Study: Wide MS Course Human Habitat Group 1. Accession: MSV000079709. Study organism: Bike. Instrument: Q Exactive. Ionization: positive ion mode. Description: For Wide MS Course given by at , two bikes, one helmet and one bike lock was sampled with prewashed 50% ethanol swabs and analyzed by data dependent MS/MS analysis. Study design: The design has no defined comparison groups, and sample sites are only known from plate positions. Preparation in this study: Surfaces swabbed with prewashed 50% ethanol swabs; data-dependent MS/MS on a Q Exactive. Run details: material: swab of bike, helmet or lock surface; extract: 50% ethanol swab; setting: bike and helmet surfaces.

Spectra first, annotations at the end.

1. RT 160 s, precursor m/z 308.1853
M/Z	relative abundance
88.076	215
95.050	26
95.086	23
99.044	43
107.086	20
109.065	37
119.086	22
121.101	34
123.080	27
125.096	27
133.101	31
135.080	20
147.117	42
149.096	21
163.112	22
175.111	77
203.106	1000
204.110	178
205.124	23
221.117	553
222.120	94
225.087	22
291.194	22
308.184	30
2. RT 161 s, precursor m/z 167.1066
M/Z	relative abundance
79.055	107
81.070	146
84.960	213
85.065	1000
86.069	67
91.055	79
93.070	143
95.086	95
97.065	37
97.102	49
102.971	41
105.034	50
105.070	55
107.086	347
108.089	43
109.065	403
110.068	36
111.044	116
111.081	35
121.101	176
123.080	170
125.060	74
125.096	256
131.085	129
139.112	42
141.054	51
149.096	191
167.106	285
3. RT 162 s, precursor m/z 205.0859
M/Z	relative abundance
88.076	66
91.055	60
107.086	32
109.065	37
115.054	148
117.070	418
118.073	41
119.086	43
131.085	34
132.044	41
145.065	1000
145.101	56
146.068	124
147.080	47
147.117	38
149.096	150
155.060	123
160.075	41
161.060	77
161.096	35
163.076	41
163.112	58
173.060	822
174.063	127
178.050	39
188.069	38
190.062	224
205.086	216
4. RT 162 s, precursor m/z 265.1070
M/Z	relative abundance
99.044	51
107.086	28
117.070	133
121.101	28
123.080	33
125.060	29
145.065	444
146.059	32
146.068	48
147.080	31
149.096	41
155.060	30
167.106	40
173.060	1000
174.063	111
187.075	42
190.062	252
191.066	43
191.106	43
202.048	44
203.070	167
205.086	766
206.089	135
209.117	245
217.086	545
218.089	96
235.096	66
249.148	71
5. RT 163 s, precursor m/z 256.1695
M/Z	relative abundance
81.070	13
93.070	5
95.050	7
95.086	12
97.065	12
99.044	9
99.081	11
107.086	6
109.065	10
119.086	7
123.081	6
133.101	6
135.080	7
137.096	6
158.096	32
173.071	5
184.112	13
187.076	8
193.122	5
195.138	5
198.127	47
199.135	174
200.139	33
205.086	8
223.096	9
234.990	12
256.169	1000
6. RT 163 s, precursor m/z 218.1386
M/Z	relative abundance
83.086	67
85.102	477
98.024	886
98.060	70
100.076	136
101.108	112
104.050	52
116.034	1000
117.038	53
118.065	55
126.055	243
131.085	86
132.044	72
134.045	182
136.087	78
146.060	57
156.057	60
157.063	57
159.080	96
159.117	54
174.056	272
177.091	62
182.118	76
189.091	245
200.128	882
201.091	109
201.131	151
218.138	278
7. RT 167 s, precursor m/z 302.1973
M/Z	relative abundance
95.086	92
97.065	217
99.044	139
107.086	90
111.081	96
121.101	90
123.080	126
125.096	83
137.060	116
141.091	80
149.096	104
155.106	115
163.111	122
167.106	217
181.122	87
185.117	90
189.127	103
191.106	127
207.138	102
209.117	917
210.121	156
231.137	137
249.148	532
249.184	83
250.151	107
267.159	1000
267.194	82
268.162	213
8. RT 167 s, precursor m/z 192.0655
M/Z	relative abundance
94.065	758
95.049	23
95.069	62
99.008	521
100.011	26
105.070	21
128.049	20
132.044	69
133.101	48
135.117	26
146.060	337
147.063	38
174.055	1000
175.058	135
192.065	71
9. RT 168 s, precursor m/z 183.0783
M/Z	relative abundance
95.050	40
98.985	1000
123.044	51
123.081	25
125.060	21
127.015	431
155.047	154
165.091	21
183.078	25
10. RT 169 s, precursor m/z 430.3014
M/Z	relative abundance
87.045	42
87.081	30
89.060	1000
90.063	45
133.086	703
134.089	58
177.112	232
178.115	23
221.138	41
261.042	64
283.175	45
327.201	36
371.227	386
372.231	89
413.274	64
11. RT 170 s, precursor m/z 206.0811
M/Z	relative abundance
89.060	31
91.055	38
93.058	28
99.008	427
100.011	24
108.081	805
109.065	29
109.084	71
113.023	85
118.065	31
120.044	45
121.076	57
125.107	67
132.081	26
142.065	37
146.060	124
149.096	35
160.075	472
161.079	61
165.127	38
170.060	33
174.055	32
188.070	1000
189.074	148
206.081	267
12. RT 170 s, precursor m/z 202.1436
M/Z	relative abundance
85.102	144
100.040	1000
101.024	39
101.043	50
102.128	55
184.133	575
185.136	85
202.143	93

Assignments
1 (308.1853): The ion is C17H26NO4+.
Assigned peaks: m/z 308.184 C17H26NO4+ precursor | m/z 221.117 C13H17O3+ | m/z 203.106 C13H15O2+ | m/z 175.111 C12H15O+ | m/z 147.117 C11H15+ | m/z 99.044 C5H7O2+
2 (167.1066): The ion is C10H15O2+.
Assigned peaks: m/z 167.106 C10H15O2+ precursor | m/z 149.096 C10H13O+ | m/z 139.112 C9H15O+ | m/z 131.085 C10H11+ | m/z 125.096 C8H13O+ | m/z 125.060 C7H9O2+ | m/z 123.080 C8H11O+ | m/z 121.101 C9H13+ | m/z 111.044 C6H7O2+ | m/z 109.065 C7H9O+ | m/z 107.086 C8H11+ | m/z 105.070 C8H9+ | m/z 105.034 C7H5O+ | m/z 97.102 C7H13+ | m/z 95.086 C7H11+ | m/z 93.070 C7H9+ | m/z 91.055 C7H7+ | m/z 85.065 C5H9O+ | m/z 81.070 C6H9+ | m/z 79.055 C6H7+
3 (205.0859): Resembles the [M+H-H2O]+ spectrum of Sinapyl alcohol (COc1cc(C=CCO)cc(OC)c1O, m/z 193.0859); the precursor differs by +C. That gives C12H13O3+. The scaffold is a hypothesis. May be an in-source fragment of 4.
Assigned peaks: m/z 205.086 C12H13O3+ precursor | m/z 190.062 C11H10O3+• | m/z 173.060 C11H9O2+ | m/z 161.060 C10H9O2+ | m/z 147.080 C10H11O+ | m/z 145.065 C10H9O+ | m/z 131.085 C10H11+ | m/z 119.086 C9H11+ | m/z 117.070 C9H9+ | m/z 115.054 C9H7+ | m/z 109.065 C7H9O+ | m/z 107.086 C8H11+ | m/z 91.055 C7H7+
4 (265.1070): The ion is C14H17O5+.
Ranked candidates for C14H16O5 [M+H]+: COC(=O)C=CC=Cc1cc(OC)c(O)c(OC)c1: 14% | none of these: 86%
Assigned peaks: m/z 235.096 C13H15O4+ | m/z 217.086 C13H13O3+ | m/z 209.117 C12H17O3+ | m/z 205.086 C12H13O3+ | m/z 203.070 C12H11O3+ | m/z 191.106 C12H15O2+ | m/z 190.062 C11H10O3+• | m/z 187.075 C12H11O2+ | m/z 173.060 C11H9O2+ | m/z 167.106 C10H15O2+ | m/z 149.096 C10H13O+ | m/z 145.065 C10H9O+ | m/z 117.070 C9H9+ | m/z 99.044 C5H7O2+
5 (256.1695): The ion is C17H22NO+.
Assigned peaks: m/z 256.169 C17H22NO+ precursor | m/z 199.135 C14H17N+• | m/z 198.127 C14H16N+ | m/z 184.112 C13H14N+ | m/z 158.096 C11H12N+ | m/z 119.086 C9H11+ | m/z 109.065 C7H9O+ | m/z 99.081 C6H11O+ | m/z 97.065 C6H9O+ | m/z 95.086 C7H11+ | m/z 81.070 C6H9+
6 (218.1386): The ion is C10H20NO4+.
Assigned peaks: m/z 218.138 C10H20NO4+ precursor | m/z 200.128 C10H18NO3+ | m/z 182.118 C10H16NO2+ | m/z 134.045 C4H8NO4+ | m/z 118.065 C8H8N+ | m/z 116.034 C4H6NO3+ | m/z 104.050 C7H6N+ | m/z 100.076 C5H10NO+ | m/z 98.060 C5H8NO+ | m/z 98.024 C4H4NO2+ | m/z 85.102 C6H13+ | m/z 83.086 C6H11+
7 (302.1973): Ion C15H28NO5+, likely [M+NH4]+ of C15H24O5; structure open.
Assigned peaks: m/z 267.159 C15H23O4+ | m/z 249.148 C15H21O3+ | m/z 231.137 C15H19O2+ | m/z 209.117 C12H17O3+ | m/z 207.138 C13H19O2+ | m/z 191.106 C12H15O2+ | m/z 189.127 C13H17O+ | m/z 185.117 C10H17O3+ | m/z 181.122 C11H17O2+ | m/z 167.106 C10H15O2+ | m/z 163.111 C11H15O+ | m/z 155.106 C9H15O2+ | m/z 149.096 C10H13O+ | m/z 141.091 C8H13O2+ | m/z 137.060 C8H9O2+ | m/z 125.096 C8H13O+ | m/z 123.080 C8H11O+ | m/z 121.101 C9H13+ | m/z 111.081 C7H11O+ | m/z 107.086 C8H11+ | m/z 99.044 C5H7O2+ | m/z 97.065 C6H9O+ | m/z 95.086 C7H11+
8 (192.0655): Ion C10H10NO3+, likely [M+H]+ of C10H9NO3; structure open.
Assigned peaks: m/z 192.065 C10H10NO3+ precursor | m/z 174.055 C10H8NO2+ | m/z 146.060 C9H8NO+ | m/z 132.044 C8H6NO+ | m/z 99.008 C4H3O3+ | m/z 94.065 C6H8N+
9 (183.0783): Triethyl phosphate, CCOP(=O)(OCC)OCC; C6H15O4P, [M+H]+. No standard was run.
Ranked candidates for C6H15O4P [M+H]+: Triethyl phosphate, CCOP(=O)(OCC)OCC: 97% | none of these: 3%
Assigned peaks: m/z 183.078 C6H16O4P+ precursor | m/z 155.047 C4H12O4P+ | m/z 127.015 C2H8O4P+ | m/z 98.985 H4O4P+ | m/z 95.050 C6H7O+
10 (430.3014): Ion C19H44NO9+, likely [M+NH4]+ of C19H40O9; structure open.
Ranked candidates for C19H40O9 [M+NH4]+: CC(CO)OCC(C)OCC(C)OCCOCCOCCOCCOCCO (in silico): 15% | CCCOCCOCCOCCOCCOCCOCCOCCOCCO: 7% | CC(C)OCCOCCOCCOCCOCCOCCOCCOCCO: 4% | CC(O)COC(C)COC(C)COCCOCCOCCOCCOCCO (in silico): 3% | none of these: 71%
Assigned peaks: m/z 413.274 C19H41O9+ | m/z 371.227 C16H35O9+ | m/z 283.175 C12H27O7+ | m/z 221.138 C10H21O5+ | m/z 177.112 C8H17O4+ | m/z 133.086 C6H13O3+ | m/z 89.060 C4H9O2+ | m/z 87.045 C4H7O2+
11 (206.0811): Ion C11H12NO3+, likely [M+H]+ of C11H11NO3; structure open.
Ranked candidates for C11H11NO3 [M+H]+: 4-(4-methylanilino)-4-oxobut-2-enoic acid, Cc1ccc(NC(=O)C=CC(=O)O)cc1: 7% | 4-(3-methylanilino)-4-oxobut-2-enoic acid, Cc1cccc(NC(=O)C=CC(=O)O)c1: 4% | 4-(2-methylanilino)-4-oxobut-2-enoic acid, Cc1ccccc1NC(=O)C=CC(=O)O: 3% | none of these: 86%
Assigned peaks: m/z 206.081 C11H12NO3+ precursor | m/z 188.070 C11H10NO2+ | m/z 160.075 C10H10NO+ | m/z 146.060 C9H8NO+ | m/z 120.044 C7H6NO+ | m/z 113.023 C5H5O3+ | m/z 108.081 C7H10N+ | m/z 99.008 C4H3O3+
12 (202.1436): Ion C10H20NO3+, likely [M+H]+ of C10H19NO3; structure open. Class: Fatty Acyls.
Assigned peaks: m/z 202.143 C10H20NO3+ precursor | m/z 184.133 C10H18NO2+ | m/z 102.128 C6H16N+ | m/z 100.040 C4H6NO2+ | m/z 85.102 C6H13+
